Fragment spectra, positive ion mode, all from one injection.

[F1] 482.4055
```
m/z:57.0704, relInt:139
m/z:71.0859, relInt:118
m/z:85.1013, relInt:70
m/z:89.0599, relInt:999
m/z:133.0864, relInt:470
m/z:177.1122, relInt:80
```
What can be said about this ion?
Likely formula C25H52O7 ([M+NH4]+, ion C25H56NO7+). Estimated probability 0.97. Retention 6.8 min.
Peak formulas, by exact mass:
57.0704 C4H9+
71.0859 C5H11+
85.1013 C6H13+
Candidates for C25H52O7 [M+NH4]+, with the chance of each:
CCCCCCCCCCCCCOCCOCCOCCOCCOCCOCCO 30%
CC(C)CCCCCCCCCCOCCOCCOCCOCCOCCOCCO 11%
other 59%

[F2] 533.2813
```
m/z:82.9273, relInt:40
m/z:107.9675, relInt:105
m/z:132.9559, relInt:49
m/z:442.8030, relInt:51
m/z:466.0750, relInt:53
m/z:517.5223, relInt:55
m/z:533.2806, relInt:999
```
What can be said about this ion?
Unknown. Retention 6.9 min.

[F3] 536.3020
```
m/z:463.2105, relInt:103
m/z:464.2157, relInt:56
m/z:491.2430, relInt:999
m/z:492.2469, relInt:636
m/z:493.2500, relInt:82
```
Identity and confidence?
Not annotated. Retention 7.0 min.

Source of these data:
Species: Homo sapiens
Instrument: Q Exactive
Preparation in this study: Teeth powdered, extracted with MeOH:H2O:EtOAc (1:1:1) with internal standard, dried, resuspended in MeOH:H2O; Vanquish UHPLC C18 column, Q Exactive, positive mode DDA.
Treatment: peroxymonosulfate bleaching
Material: tooth crown (enamel and dentin)
Method: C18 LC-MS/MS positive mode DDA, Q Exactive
Dataset: phase 3 300 human teeth samples
